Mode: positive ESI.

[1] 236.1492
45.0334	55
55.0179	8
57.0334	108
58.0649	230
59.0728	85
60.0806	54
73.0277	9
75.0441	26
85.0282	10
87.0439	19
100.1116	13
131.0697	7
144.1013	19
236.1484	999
Ion formula C10H22NO5+; adduct and structure open. Retention 46 s.
Ranked candidates for C10H22NO5 [M]+: 15% COC1OC(C[N+](C)(C)C)C(O)C(O)C1O; 12% COC1OC(CO)C(O)C(O)C1[N+](C)(C)C; 4% C[N+](C)(C)CC(O)CC(=O)OCC(O)CO (in silico); 69% other
Fragment ions: 45.0334: C2H5O+; 57.0334: C3H5O+; 58.0649: C3H8N+; 60.0806: C3H10N+; 75.0441: C3H7O2+; 85.0282: C4H5O2+; 87.0439: C4H7O2+; 100.1116: C6H14N+; 144.1013: C7H14NO2+; 236.1484: C10H22NO5+ precursor

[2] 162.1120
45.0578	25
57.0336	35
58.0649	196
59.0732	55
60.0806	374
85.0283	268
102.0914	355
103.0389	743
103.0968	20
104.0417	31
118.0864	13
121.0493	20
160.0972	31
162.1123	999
Putatively Carnitine (C7H15NO3, [M+H]+): C[N+](C)(C)CC(O)CC(=O)[O-]. Retention 48 s.
Fragment ions: 57.0336: C3H5O+; 58.0649: C3H8N+ dimethyliminium; 60.0806: C3H10N+ protonated trimethylamine; 85.0283: C4H5O2+ acylcarnitine marker; 102.0914: C5H12NO+; 103.0389: C4H7O3+; 162.1123: C7H16NO3+ precursor

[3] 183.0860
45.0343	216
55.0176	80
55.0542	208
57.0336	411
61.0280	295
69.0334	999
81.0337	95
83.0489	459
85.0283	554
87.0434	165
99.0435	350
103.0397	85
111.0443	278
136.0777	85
Level 3: C6H14O6 | [M+H]+ | Mannitol or isomer | C(O)(CO)C(O)C(O)C(O)CO. Retention 50 s.
Fragment ions: 55.0176: C3H3O+; 55.0542: C4H7+; 57.0336: C3H5O+; 61.0280: C2H5O2+; 69.0334: C4H5O+; 81.0337: C5H5O+; 83.0489: C5H7O+; 85.0283: C4H5O2+; 87.0434: C4H7O2+; 99.0435: C5H7O2+; 103.0397: C4H7O3+; 111.0443: C6H7O2+

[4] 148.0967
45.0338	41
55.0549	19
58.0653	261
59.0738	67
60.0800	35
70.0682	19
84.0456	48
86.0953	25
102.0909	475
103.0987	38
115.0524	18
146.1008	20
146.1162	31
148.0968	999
Ion formula C6H14NO3+; adduct and structure open. Retention 52 s.
Fragment ions: 45.0338: C2H5O+; 58.0653: C3H8N+; 60.0800: C3H10N+; 86.0953: C5H12N+; 102.0909: C5H12NO+; 148.0968: C6H14NO3+ precursor

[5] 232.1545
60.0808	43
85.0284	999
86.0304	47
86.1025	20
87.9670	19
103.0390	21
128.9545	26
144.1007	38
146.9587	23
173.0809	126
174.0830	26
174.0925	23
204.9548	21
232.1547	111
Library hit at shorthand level: CAR 4:0 | C11H21NO4 | [M+H]+. Retention 60 s.
Fragment ions: 60.0808: C3H10N+; 85.0284: C4H5O2+; 144.1007: C7H14NO2+; 173.0809: C8H13O4+; 232.1547: C11H22NO4+ precursor

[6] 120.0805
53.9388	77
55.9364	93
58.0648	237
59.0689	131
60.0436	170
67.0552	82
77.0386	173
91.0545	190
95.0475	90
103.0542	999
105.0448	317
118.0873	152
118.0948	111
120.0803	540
Ion formula C8H10N+; adduct and structure open. Retention 61 s.
Fragment ions: 67.0552: C5H7+; 77.0386: C6H5+; 91.0545: C7H7+; 103.0542: C8H7+; 120.0803: C8H10N+ precursor

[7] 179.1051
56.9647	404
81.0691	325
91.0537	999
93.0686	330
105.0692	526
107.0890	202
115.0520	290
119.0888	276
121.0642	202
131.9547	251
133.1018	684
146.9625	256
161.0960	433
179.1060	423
Ion formula C11H15O2+; adduct and structure open. Retention 360 s.
Fragment ions: 81.0691: C6H9+; 91.0537: C7H7+; 93.0686: C7H9+; 105.0692: C8H9+; 121.0642: C8H9O+; 133.1018: C10H13+; 161.0960: C11H13O+; 179.1060: C11H15O2+ precursor

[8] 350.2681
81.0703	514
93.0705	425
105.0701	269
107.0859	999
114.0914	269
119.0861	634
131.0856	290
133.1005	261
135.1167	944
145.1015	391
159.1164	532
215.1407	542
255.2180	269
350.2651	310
Ion formula C21H36NO3+; adduct and structure open. Retention 412 s.
Ranked candidates for C21H32O3 [M+NH4]+: 14% Alfaxalone, CC(=O)C1CCC2C3CCC4CC(O)CCC4(C)C3C(=O)CC12C; 86% other
Fragment ions: 81.0703: C6H9+; 93.0705: C7H9+; 105.0701: C8H9+; 107.0859: C8H11+; 114.0914: C6H12NO+; 119.0861: C9H11+; 131.0856: C10H11+; 133.1005: C10H13+; 135.1167: C10H15+; 145.1015: C11H13+; 159.1164: C12H15+; 350.2651: C21H36NO3+ precursor

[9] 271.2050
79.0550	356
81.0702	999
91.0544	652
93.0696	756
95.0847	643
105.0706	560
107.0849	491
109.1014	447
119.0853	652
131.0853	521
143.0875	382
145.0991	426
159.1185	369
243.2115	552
Ion formula C19H27O+; adduct and structure open. Retention 457 s.
Fragment ions: 79.0550: C6H7+; 81.0702: C6H9+; 91.0544: C7H7+; 93.0696: C7H9+; 95.0847: C7H11+; 105.0706: C8H9+; 107.0849: C8H11+; 109.1014: C8H13+; 119.0853: C9H11+; 131.0853: C10H11+; 243.2115: C18H27+

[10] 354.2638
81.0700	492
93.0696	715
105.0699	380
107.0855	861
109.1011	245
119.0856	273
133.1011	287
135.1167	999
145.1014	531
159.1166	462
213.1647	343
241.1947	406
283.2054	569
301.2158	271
C20H36NO4+; most likely C20H32O4 as [M+NH4]+. No structure assigned. Retention 462 s.
Fragment ions: 81.0700: C6H9+; 93.0696: C7H9+; 105.0699: C8H9+; 107.0855: C8H11+; 109.1011: C8H13+; 119.0856: C9H11+; 133.1011: C10H13+; 135.1167: C10H15+; 145.1014: C11H13+; 159.1166: C12H15+; 241.1947: C18H25+; 283.2054: C20H27O+; 301.2158: C20H29O2+

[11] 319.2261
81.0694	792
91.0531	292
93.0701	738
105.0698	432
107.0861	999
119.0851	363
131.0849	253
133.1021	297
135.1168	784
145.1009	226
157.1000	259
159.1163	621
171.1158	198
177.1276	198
Ion formula C20H31O3+; adduct and structure open. Retention 464 s.
Fragment ions: 81.0694: C6H9+; 91.0531: C7H7+; 93.0701: C7H9+; 105.0698: C8H9+; 107.0861: C8H11+; 119.0851: C9H11+; 131.0849: C10H11+; 133.1021: C10H13+; 135.1168: C10H15+; 145.1009: C11H13+; 157.1000: C12H13+; 159.1163: C12H15+; 171.1158: C13H15+; 177.1276: C12H17O+

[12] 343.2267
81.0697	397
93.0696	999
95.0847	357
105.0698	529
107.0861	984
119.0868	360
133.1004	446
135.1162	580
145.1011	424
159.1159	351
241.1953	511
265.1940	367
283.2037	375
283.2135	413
Ion formula C22H31O3+; adduct and structure open. Retention 466 s.
Fragment ions: 81.0697: C6H9+; 93.0696: C7H9+; 95.0847: C7H11+; 105.0698: C8H9+; 107.0861: C8H11+; 133.1004: C10H13+; 135.1162: C10H15+; 145.1011: C11H13+; 159.1159: C12H15+; 241.1953: C18H25+; 265.1940: C20H25+; 283.2037: C20H27O+

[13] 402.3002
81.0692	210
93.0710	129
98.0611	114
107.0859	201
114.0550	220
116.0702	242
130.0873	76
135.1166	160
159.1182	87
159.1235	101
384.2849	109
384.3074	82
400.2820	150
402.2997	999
Ion formula C25H40NO3+; adduct and structure open. Retention 467 s.
Fragment ions: 81.0692: C6H9+; 93.0710: C7H9+; 98.0611: C5H8NO+; 107.0859: C8H11+; 114.0550: C5H8NO2+; 116.0702: C5H10NO2+; 130.0873: C6H12NO2+; 135.1166: C10H15+; 402.2997: C25H40NO3+ precursor

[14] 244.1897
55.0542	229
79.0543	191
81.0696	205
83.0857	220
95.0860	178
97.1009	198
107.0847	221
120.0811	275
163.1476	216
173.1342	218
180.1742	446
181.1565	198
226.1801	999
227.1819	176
C13H26NO3+; most likely C13H25NO3 as [M+H]+. No structure assigned. Likely class: Fatty Acyls. Retention 469 s.
Ranked candidates for C13H25NO3 [M+H]+: 15% 13-amino-13-oxotridecanoic acid, NC(=O)CCCCCCCCCCCC(=O)O (in silico); 4% N-Undecanoylglycine, CCCCCCCCCCC(=O)NCC(=O)O; 81% other
Fragment ions: 55.0542: C4H7+; 79.0543: C6H7+; 81.0696: C6H9+; 83.0857: C6H11+; 95.0860: C7H11+; 97.1009: C7H13+; 107.0847: C8H11+; 120.0811: C8H10N+; 163.1476: C12H19+; 180.1742: C12H22N+; 226.1801: C13H24NO2+

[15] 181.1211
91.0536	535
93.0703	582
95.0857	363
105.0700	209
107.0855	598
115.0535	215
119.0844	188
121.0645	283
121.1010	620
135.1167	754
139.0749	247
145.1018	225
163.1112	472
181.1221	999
Ion formula C11H17O2+; adduct and structure open. Retention 478 s.
Fragment ions: 91.0536: C7H7+; 93.0703: C7H9+; 95.0857: C7H11+; 105.0700: C8H9+; 107.0855: C8H11+; 115.0535: C9H7+; 119.0844: C9H11+; 121.0645: C8H9O+; 121.1010: C9H13+; 135.1167: C10H15+; 139.0749: C8H11O2+; 145.1018: C11H13+; 163.1112: C11H15O+; 181.1221: C11H17O2+ precursor

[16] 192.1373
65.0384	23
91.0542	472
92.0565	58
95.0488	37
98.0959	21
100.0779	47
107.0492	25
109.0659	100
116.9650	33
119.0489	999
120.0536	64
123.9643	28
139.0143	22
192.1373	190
Ion formula C12H18NO+; adduct and structure open. Retention 481 s.
Fragment ions: 91.0542: C7H7+; 109.0659: C7H9O+; 119.0489: C8H7O+; 192.1373: C12H18NO+ precursor

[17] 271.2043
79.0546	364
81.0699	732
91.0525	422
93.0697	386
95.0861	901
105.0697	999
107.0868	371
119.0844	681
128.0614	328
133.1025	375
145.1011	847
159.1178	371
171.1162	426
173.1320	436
Ion formula C19H27O+; adduct and structure open. Retention 485 s.
Fragment ions: 79.0546: C6H7+; 81.0699: C6H9+; 93.0697: C7H9+; 95.0861: C7H11+; 105.0697: C8H9+; 119.0844: C9H11+; 128.0614: C10H8+•; 145.1011: C11H13+; 159.1178: C12H15+; 171.1162: C13H15+; 173.1320: C13H17+

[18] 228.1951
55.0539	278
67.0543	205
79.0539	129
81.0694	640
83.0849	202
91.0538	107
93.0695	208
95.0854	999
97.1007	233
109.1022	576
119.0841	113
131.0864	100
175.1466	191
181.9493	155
Ion formula C13H26NO2+; adduct and structure open. Retention 490 s.
Fragment ions: 55.0539: C4H7+; 67.0543: C5H7+; 79.0539: C6H7+; 81.0694: C6H9+; 83.0849: C6H11+; 91.0538: C7H7+; 93.0695: C7H9+; 95.0854: C7H11+; 97.1007: C7H13+; 109.1022: C8H13+

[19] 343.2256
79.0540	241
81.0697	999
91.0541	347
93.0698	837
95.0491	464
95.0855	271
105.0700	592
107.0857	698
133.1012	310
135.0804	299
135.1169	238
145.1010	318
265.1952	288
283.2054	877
Ion formula C22H31O3+; adduct and structure open. Retention 492 s.
Fragment ions: 79.0540: C6H7+; 81.0697: C6H9+; 91.0541: C7H7+; 93.0698: C7H9+; 95.0491: C6H7O+; 95.0855: C7H11+; 105.0700: C8H9+; 107.0857: C8H11+; 133.1012: C10H13+; 135.0804: C9H11O+; 135.1169: C10H15+; 145.1010: C11H13+; 265.1952: C20H25+; 283.2054: C20H27O+

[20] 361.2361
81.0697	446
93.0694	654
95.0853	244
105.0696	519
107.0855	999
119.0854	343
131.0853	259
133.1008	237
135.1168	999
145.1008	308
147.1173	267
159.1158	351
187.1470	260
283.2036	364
Ion formula C22H33O4+; adduct and structure open. Retention 502 s.
Fragment ions: 81.0697: C6H9+; 93.0694: C7H9+; 95.0853: C7H11+; 105.0696: C8H9+; 107.0855: C8H11+; 119.0854: C9H11+; 131.0853: C10H11+; 133.1008: C10H13+; 135.1168: C10H15+; 145.1008: C11H13+; 147.1173: C11H15+; 159.1158: C12H15+; 187.1470: C14H19+; 283.2036: C20H27O+

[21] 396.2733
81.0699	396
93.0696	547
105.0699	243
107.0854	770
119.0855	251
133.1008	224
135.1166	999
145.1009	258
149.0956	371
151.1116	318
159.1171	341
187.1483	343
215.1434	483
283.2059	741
C22H38NO5+; most likely C22H34O5 as [M+NH4]+. No structure assigned. Retention 506 s.
Fragment ions: 81.0699: C6H9+; 93.0696: C7H9+; 105.0699: C8H9+; 107.0854: C8H11+; 119.0855: C9H11+; 133.1008: C10H13+; 135.1166: C10H15+; 145.1009: C11H13+; 149.0956: C10H13O+; 151.1116: C10H15O+; 159.1171: C12H15+; 187.1483: C14H19+; 215.1434: C15H19O+; 283.2059: C20H27O+

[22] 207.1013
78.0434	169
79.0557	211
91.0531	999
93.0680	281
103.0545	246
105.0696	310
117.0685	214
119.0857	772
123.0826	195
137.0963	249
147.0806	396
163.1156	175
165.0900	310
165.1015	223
Ion formula C12H15O3+; adduct and structure open. Retention 506 s.
Fragment ions: 91.0531: C7H7+; 103.0545: C8H7+; 105.0696: C8H9+; 119.0857: C9H11+; 137.0963: C9H13O+; 147.0806: C10H11O+; 165.0900: C10H13O2+

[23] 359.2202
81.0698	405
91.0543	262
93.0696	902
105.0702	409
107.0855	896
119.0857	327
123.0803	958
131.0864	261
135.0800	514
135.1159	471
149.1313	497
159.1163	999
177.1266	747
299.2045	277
Ion formula C22H31O4+; adduct and structure open. Retention 510 s.
Fragment ions: 81.0698: C6H9+; 91.0543: C7H7+; 93.0696: C7H9+; 105.0702: C8H9+; 107.0855: C8H11+; 119.0857: C9H11+; 123.0803: C8H11O+; 131.0864: C10H11+; 135.0800: C9H11O+; 135.1159: C10H15+; 149.1313: C11H17+; 159.1163: C12H15+; 177.1266: C12H17O+

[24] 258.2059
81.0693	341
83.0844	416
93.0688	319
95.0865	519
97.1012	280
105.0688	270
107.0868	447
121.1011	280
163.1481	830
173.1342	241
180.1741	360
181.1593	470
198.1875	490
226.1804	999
C14H28NO3+; most likely C14H27NO3 as [M+H]+. No structure assigned. Retention 517 s.
Ranked candidates for C14H27NO3 [M+H]+: 5% 14-amino-14-oxotetradecanoic acid, NC(=O)CCCCCCCCCCCCC(=O)O (in silico); 4% COC(=O)CCCCCCCCCCCC(N)=O (in silico); 4% N-Lauroylglycine, CCCCCCCCCCCC(=O)NCC(=O)O; 87% other
Fragment ions: 81.0693: C6H9+; 83.0844: C6H11+; 93.0688: C7H9+; 95.0865: C7H11+; 97.1012: C7H13+; 105.0688: C8H9+; 121.1011: C9H13+; 163.1481: C12H19+; 180.1741: C12H22N+; 181.1593: C12H21O+; 226.1804: C13H24NO2+

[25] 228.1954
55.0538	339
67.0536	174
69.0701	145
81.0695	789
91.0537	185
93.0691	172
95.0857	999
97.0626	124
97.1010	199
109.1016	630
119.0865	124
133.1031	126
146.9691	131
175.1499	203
Ion formula C13H26NO2+; adduct and structure open. Retention 522 s.
Fragment ions: 55.0538: C4H7+; 67.0536: C5H7+; 69.0701: C5H9+; 81.0695: C6H9+; 91.0537: C7H7+; 93.0691: C7H9+; 95.0857: C7H11+; 97.1010: C7H13+; 109.1016: C8H13+; 119.0865: C9H11+

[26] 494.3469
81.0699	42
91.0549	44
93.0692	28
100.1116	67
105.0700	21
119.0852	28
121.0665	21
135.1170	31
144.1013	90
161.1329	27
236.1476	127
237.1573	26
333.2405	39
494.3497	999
LDGTS 18:4, C28H47NO6, [M+H]+; lyso-DGTS or lyso-DGTA betaine lipid by its class-specific fragments. Retention 525 s.
Fragment ions: 81.0699: C6H9+; 91.0549: C7H7+; 93.0692: C7H9+; 100.1116: C6H14N+; 105.0700: C8H9+; 119.0852: C9H11+; 135.1170: C10H15+; 144.1013: C7H14NO2+; 161.1329: C12H17+; 236.1476: C10H22NO5+; 333.2405: C21H33O3+; 494.3497: C28H48NO6+ precursor

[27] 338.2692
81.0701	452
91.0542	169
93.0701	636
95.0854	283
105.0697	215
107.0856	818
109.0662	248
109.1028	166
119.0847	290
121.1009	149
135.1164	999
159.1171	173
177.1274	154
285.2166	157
C20H36NO3+; most likely C20H32O3 as [M+NH4]+. No structure assigned. Retention 527 s.
Fragment ions: 81.0701: C6H9+; 91.0542: C7H7+; 93.0701: C7H9+; 95.0854: C7H11+; 105.0697: C8H9+; 107.0856: C8H11+; 119.0847: C9H11+; 121.1009: C9H13+; 135.1164: C10H15+; 159.1171: C12H15+; 177.1274: C12H17O+

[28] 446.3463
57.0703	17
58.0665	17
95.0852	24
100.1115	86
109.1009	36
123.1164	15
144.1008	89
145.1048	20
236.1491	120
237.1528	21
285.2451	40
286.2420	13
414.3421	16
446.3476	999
LDGTS 14:0, C24H47NO6, [M+H]+; lyso-DGTS or lyso-DGTA betaine lipid by its class-specific fragments. Retention 528 s.
Fragment ions: 57.0703: C4H9+; 95.0852: C7H11+; 100.1115: C6H14N+; 109.1009: C8H13+; 123.1164: C9H15+; 144.1008: C7H14NO2+; 236.1491: C10H22NO5+; 446.3476: C24H48NO6+ precursor

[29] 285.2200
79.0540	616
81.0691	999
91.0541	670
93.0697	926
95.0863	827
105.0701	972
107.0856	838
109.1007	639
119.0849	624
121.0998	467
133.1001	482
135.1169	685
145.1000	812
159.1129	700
Ion formula C20H29O+; adduct and structure open. Retention 529 s.
Ranked candidates for C20H28O [M+H]+: 14% Lynestrenol, C#CC1(O)CCC2C3CCC4=CCCCC4C3CCC21C; 86% other
Fragment ions: 79.0540: C6H7+; 81.0691: C6H9+; 91.0541: C7H7+; 93.0697: C7H9+; 95.0863: C7H11+; 105.0701: C8H9+; 107.0856: C8H11+; 109.1007: C8H13+; 119.0849: C9H11+; 133.1001: C10H13+; 135.1169: C10H15+; 145.1000: C11H13+

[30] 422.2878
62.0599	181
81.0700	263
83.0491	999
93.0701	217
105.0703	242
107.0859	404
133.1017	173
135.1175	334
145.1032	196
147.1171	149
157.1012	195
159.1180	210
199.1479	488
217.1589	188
Ion formula C24H40NO5+; adduct and structure open. Retention 530 s.
Fragment ions: 62.0599: C2H8NO+; 81.0700: C6H9+; 83.0491: C5H7O+; 93.0701: C7H9+; 105.0703: C8H9+; 107.0859: C8H11+; 133.1017: C10H13+; 135.1175: C10H15+; 147.1171: C11H15+; 157.1012: C12H13+; 199.1479: C15H19+; 217.1589: C15H21O+

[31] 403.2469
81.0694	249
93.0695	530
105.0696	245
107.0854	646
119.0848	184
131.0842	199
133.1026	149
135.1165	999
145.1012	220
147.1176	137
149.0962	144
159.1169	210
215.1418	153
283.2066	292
C24H35O5+; most likely C24H34O5 as [M+H]+. No structure assigned. Retention 540 s.
Fragment ions: 81.0694: C6H9+; 93.0695: C7H9+; 105.0696: C8H9+; 107.0854: C8H11+; 119.0848: C9H11+; 135.1165: C10H15+; 145.1012: C11H13+; 147.1176: C11H15+; 149.0962: C10H13O+; 159.1169: C12H15+; 215.1418: C15H19O+; 283.2066: C20H27O+

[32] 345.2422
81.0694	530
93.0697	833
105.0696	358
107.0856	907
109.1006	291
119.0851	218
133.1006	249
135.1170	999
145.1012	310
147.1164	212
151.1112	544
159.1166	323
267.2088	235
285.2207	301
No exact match. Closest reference: FA 20:5 ethyl ester ([M+H]+ 331.2632), shifted by +13.9793 (+O -H2). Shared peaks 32, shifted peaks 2. Ion C22H33O3+, neutral C22H32O3. The scaffold is a hypothesis. Retention 551 s.
Fragment ions: 81.0694: C6H9+; 93.0697: C7H9+; 105.0696: C8H9+; 107.0856: C8H11+; 109.1006: C8H13+; 119.0851: C9H11+; 133.1006: C10H13+; 135.1170: C10H15+; 145.1012: C11H13+; 147.1164: C11H15+; 159.1166: C12H15+; 267.2088: C20H27+; 285.2207: C20H29O+

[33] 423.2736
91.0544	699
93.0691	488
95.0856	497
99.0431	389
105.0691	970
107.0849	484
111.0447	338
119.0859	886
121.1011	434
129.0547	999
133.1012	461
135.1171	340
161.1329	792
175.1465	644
Ion formula C24H39O6+; adduct and structure open. Retention 553 s.
Fragment ions: 91.0544: C7H7+; 93.0691: C7H9+; 95.0856: C7H11+; 99.0431: C5H7O2+; 105.0691: C8H9+; 107.0849: C8H11+; 111.0447: C6H7O2+; 119.0859: C9H11+; 121.1011: C9H13+; 129.0547: C6H9O3+; 133.1012: C10H13+; 135.1171: C10H15+; 161.1329: C12H17+

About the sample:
Sample origin: Dictyotales
Instrument: UHPLC-ESI-MS qTof
Preparation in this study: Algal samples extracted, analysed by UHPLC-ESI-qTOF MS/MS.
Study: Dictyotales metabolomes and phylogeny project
